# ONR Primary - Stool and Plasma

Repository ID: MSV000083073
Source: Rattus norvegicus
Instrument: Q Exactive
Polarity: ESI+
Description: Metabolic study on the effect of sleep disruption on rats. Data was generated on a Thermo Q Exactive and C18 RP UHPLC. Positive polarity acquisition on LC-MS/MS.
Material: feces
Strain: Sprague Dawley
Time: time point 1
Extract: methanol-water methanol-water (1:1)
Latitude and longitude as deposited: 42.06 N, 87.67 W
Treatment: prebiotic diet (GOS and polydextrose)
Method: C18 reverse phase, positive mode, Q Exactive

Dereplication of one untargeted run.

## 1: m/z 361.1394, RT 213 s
strong (>30%): 228.101 [C14H14NO2+]
medium (5-30%): 120.081 [C8H10N+] 168.066 [C8H10NO3+] 200.107 [C13H14NO+] 229.105 315.134 [C17H19N2O4+ loss of CH2O2] 361.136 [C18H21N2O6+ (precursor)]
weak (<5%): 70.066 [C4H8N+] 84.081 [C5H10N+] 86.097 [C5H12N+] 116.071 [C5H10NO2+] 172.112 [C12H14N+] 188.070 210.091 [C14H12NO+] 343.130 [C18H19N2O5+ loss of H2O]
Which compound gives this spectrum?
Likely formula C18H20N2O6 ([M+H]+, ion C18H21N2O6+). Class: Carboxylic acids and derivatives. Estimated probability 0.78.

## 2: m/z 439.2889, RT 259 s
strong (>30%): 59.050 [C3H7O+] 131.070 [C6H11O3+]
medium (5-30%): 103.076 [C5H11O2+] 117.092 [C6H13O2+] 231.113
weak (<5%): 95.086 [C7H11+]
What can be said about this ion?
Likely formula C21H42O9 ([M+H]+, ion C21H43O9+). Estimated probability 0.98.
Possible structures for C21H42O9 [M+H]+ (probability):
  CC(O)COC(C)COC(C)COC(C)COC(C)COC(C)COC(C)C(=O)O (in silico) 0.17
  CC(O)COC(C)COC(C)COC(C)COC(C)COC(C)COCCC(=O)O 0.08
  not listed 0.75

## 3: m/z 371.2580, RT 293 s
strong (>30%): 353.247 [C24H33O2+ loss of H2O] 371.258 [C24H35O3+ (precursor)]
medium (5-30%): 81.071 [C6H9+] 93.070 [C7H9+] 95.086 [C7H11+] 105.070 [C8H9+] 107.086 [C8H11+] 131.086 [C10H11+] 133.101 [C10H13+] 135.117 [C10H15+] 145.101 [C11H13+] 157.101 [C12H13+] 159.117 [C12H15+] 175.112 [C12H15O+] 177.128 [C12H17O+] 207.138 [C13H19O2+] 335.237 [C24H31O+ loss of 2 H2O] 353.287
Which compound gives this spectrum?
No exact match. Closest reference: ChenoDeoxyCholic acid, CC(CCC(=O)O)C1CCC2C3C(O)CC4CC(O)CCC4(C)C3CCC12C ([M+H-H2O]+ 375.2894), shifted by -4.0313 (-H4). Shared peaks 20, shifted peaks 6. Ion formula C24H35O3+. The link is tentative.

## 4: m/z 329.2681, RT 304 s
strong (>30%): 81.070 [C6H9+] 95.086 [C7H11+] 109.102 [C8H13+] 279.232 [C18H31O2+ loss of CH6O2]
medium (5-30%): 67.055 [C5H7+] 69.071 [C5H9+] 93.070 [C7H9+] 97.102 [C7H13+] 107.086 [C8H11+] 121.102 [C9H13+] 123.117 [C9H15+] 133.101 [C10H13+] 135.117 [C10H15+] 137.132 [C10H17+] 147.117 [C11H15+] 243.211 [C18H27+ loss of CH10O4] 261.221 [C18H29O+ loss of CH8O3] 297.243 [C18H33O3+ loss of CH4O]
Best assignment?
Likely formula C19H36O4 ([M+H]+, ion C19H37O4+). Estimated probability 0.85.

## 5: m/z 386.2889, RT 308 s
strong (>30%): 95.086 [C7H11+] 109.101 [C8H13+] 386.290 [C21H40NO5+ (precursor)]
medium (5-30%): 60.082 [C3H10N+] 67.055 [C5H7+] 81.070 [C6H9+] 83.086 [C6H11+] 85.029 [C4H5O2+] 97.102 [C7H13+] 123.117 [C9H15+] 144.102 [C7H14NO2+] 165.164 [C12H21+] 183.174 [C12H23O+] 229.108 [C11H17O5+] 230.114 231.124 [C11H19O5+] 357.276
weak (<5%): 69.071 [C5H9+]
What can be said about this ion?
The ion is C21H40NO5+. Estimated probability 1.00.

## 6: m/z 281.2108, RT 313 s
strong (>30%): 123.044 [C7H7O2+] 249.148
medium (5-30%): 95.086 [C7H11+] 121.101 [C9H13+] 124.048 149.060 [C9H9O2+] 163.075 221.153 [C14H21O2+ loss of C3H8O] 249.185 [C16H25O2+ loss of CH4O] 250.152
weak (<5%): 69.071 [C5H9+] 231.175 [C16H23O+ loss of CH6O2] 281.211 [C17H29O3+ (precursor)]
What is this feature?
The ion is C17H29O3+. Estimated probability 0.98.

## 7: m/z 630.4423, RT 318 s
strong (>30%): 59.050 [C3H7O+] 131.070 [C6H11O3+]
medium (5-30%): 103.076 [C5H11O2+] 117.091 [C6H13O2+] 140.068 189.112 [C9H17O4+] 423.909
weak (<5%): 57.034 [C3H5O+] 143.042 330.910
Which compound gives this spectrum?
Likely formula C30H60O12 ([M+NH4]+, ion C30H64NO12+). Estimated probability 0.94.
Possible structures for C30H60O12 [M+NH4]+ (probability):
  CC(O)COC(C)COC(C)COC(C)COC(C)COC(C)COC(C)COC(C)COC(C)COC(C)C(=O)O (in silico) 0.11
  CC(O)COC(C)COC(C)COC(C)COC(C)COC(C)COC(C)COC(C)COC(C)COCCC(=O)O 0.04
  not listed 0.85

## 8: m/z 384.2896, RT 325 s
strong (>30%): 384.290 [C25H38NO2+ (precursor)]
medium (5-30%): 146.097 [C10H12N+] 174.127 [C12H16N+] 232.134 [C14H18NO2+] 246.149 [C15H20NO2+] 284.236
weak (<5%): 84.889 95.086 [C7H11+] 160.113 [C11H14N+] 316.160
What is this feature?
The ion is C25H38NO2+. Estimated probability 0.99.

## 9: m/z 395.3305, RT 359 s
strong (>30%): 81.071 [C6H9+] 93.071 [C7H9+] 95.086 [C7H11+] 105.070 [C8H9+] 107.086 [C8H11+] 109.102 [C8H13+] 119.086 [C9H11+] 121.101 [C9H13+] 133.101 [C10H13+] 145.101 [C11H13+] 149.133 [C11H17+] 159.117 [C12H15+] 173.133 [C13H17+] 175.148 [C13H19+] 187.149 [C14H19+] 189.163 201.163 [C15H21+] 395.331 [C28H43O+ (precursor)]
Which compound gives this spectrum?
The ion is C28H43O+. Estimated probability 0.97.

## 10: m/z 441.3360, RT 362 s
strong (>30%): 95.086 [C7H11+] 107.086 [C8H11+] 109.102 [C8H13+] 121.101 [C9H13+] 135.117 [C10H15+] 147.117 [C11H15+] 149.133 [C11H17+] 161.133 [C12H17+] 163.148 [C12H19+] 173.133 [C13H17+] 175.148 [C13H19+] 177.164 [C13H21+] 187.148 [C14H19+] 189.164 [C14H21+] 201.164 [C15H21+] 203.180 [C15H23+] 233.154 [C15H21O2+] 441.337 [C29H45O3+ (precursor)]
Annotation?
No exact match. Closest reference: Obeticholic acid, CCC1C(O)C2C3CCC(C(C)CCC(=O)O)C3(C)CCC2C2(C)CCC(O)CC12 ([M+H-2H2O]+ 385.3101), shifted by +56.0262 (+C3H4O). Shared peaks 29, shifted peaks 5. That gives C29H45O3+. The formula is firmer than the structure.

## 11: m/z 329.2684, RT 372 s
strong (>30%): 81.071 [C6H9+] 95.086 [C7H11+] 109.102 [C8H13+] 261.221 [C18H29O+ loss of CH8O3] 279.232 [C18H31O2+ loss of CH6O2]
medium (5-30%): 67.055 [C5H7+] 69.071 [C5H9+] 79.055 [C6H7+] 93.070 [C7H9+] 107.086 [C8H11+] 121.101 [C9H13+] 123.117 [C9H15+] 135.117 [C10H15+] 137.133 [C10H17+] 149.132 [C11H17+] 243.211 280.235 297.243
What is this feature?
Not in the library, but it fragments like FA 18:1;O2 offset by +14.0157 = +CH2. (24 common, 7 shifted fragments) So [M+H]+ of C19H36O4. The formula is firmer than the structure.

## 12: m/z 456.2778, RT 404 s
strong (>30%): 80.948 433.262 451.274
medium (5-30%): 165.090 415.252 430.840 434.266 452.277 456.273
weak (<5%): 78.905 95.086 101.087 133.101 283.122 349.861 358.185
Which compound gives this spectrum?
No annotation.

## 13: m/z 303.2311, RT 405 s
strong (>30%): 303.231 [C20H31O2+ (precursor)]
medium (5-30%): 67.055 [C5H7+] 81.070 [C6H9+] 93.070 [C7H9+] 95.086 [C7H11+] 107.086 [C8H11+] 109.102 [C8H13+] 119.086 [C9H11+] 121.101 [C9H13+] 133.101 [C10H13+] 135.117 [C10H15+] 147.117 [C11H15+] 149.133 [C11H17+] 161.133 [C12H17+] 175.148 [C13H19+] 189.164 [C14H21+] 207.138 [C13H19O2+ loss of C7H12] 221.153 [C14H21O2+ loss of C6H10]
What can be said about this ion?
The ion is C20H31O2+. Estimated probability 1.00.

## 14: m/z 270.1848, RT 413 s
strong (>30%): 57.034 [C3H5O+] 214.159 [C15H20N+ loss of C3H4O]
medium (5-30%): 172.112 [C12H14N+ loss of C6H10O] 212.144 [C15H18N+ loss of C3H6O] 215.163 270.186 [C18H24NO+ (precursor)]
What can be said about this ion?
Likely formula C18H23NO ([M+H]+, ion C18H24NO+). Estimated probability 0.96.

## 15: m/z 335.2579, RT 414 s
strong (>30%): 67.055 [C5H7+] 81.070 [C6H9+] 93.070 [C7H9+] 95.086 [C7H11+] 109.101 [C8H13+] 335.258 [C21H35O3+ (precursor)]
medium (5-30%): 57.034 [C3H5O+] 69.071 [C5H9+] 79.055 [C6H7+] 105.070 [C8H9+] 107.086 [C8H11+] 121.101 [C9H13+] 123.117 [C9H15+] 133.101 [C10H13+] 135.117 [C10H15+] 149.133 [C11H17+] 161.133 [C12H17+] 243.211 [C18H27+ loss of C3H8O3]
Which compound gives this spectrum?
The ion is C21H35O3+. Estimated probability 1.00.

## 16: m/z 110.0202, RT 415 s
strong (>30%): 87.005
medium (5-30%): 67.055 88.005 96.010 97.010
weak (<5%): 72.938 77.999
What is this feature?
Unassigned.

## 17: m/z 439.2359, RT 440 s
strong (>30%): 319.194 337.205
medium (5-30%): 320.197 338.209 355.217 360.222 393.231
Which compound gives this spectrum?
No annotation.

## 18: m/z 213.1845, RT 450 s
strong (>30%): 69.071 [C5H9+] 81.071 [C6H9+] 83.086 [C6H11+] 97.102 [C7H13+] 107.086 [C8H11+] 163.148 [C12H19+ loss of CH6O2] 181.159 [C12H21O+ loss of CH4O]
medium (5-30%): 55.055 [C4H7+] 57.071 [C4H9+] 93.070 [C7H9+] 95.086 [C7H11+] 97.065 [C6H9O+] 109.102 [C8H13+] 111.081 [C7H11O+] 121.101 123.117 [C9H15+ loss of C4H10O2] 135.117 [C10H15+ loss of C3H10O2] 149.940
Which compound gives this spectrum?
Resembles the [M+H-H2O]+ spectrum of 12-Hydroxy lauric acid (O=C(O)CCCCCCCCCCCO, m/z 199.1693); the precursor differs by +CH2. (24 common, 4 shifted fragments) Ion formula C13H25O2+. Likely change: one more CH2 (methylated form or homolog). Treat the relationship as a lead only.

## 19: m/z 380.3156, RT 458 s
strong (>30%): 72.081 [C4H10N+] 118.087 [C5H12NO2+]
medium (5-30%): 70.048 75.911 95.086 [C7H11+] 103.092 109.102 [C8H13+] 143.149 245.227 [C18H29+] 317.863 334.308
weak (<5%): 55.055 [C4H7+]
Best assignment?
Likely formula C23H41NO3 ([M+H]+, ion C23H42NO3+). Class: Carboxylic acids and derivatives. Estimated probability 0.95.

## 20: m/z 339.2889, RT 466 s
strong (>30%): 69.071 [C5H9+] 83.086 [C6H11+] 95.086 [C7H11+] 339.289 [C21H39O3+ (precursor)]
medium (5-30%): 55.055 [C4H7+] 57.034 [C3H5O+] 57.071 [C4H9+] 67.055 [C5H7+] 71.086 [C5H11+] 81.070 [C6H9+] 93.070 [C7H9+] 97.102 [C7H13+] 107.086 [C8H11+] 109.102 [C8H13+] 111.117 [C8H15+] 121.101 [C9H13+] 135.117 [C10H15+] 265.253 [C18H33O+ loss of C3H6O2]
What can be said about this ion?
The ion is C21H39O3+. Class: Glycerolipids. Estimated probability 1.00.
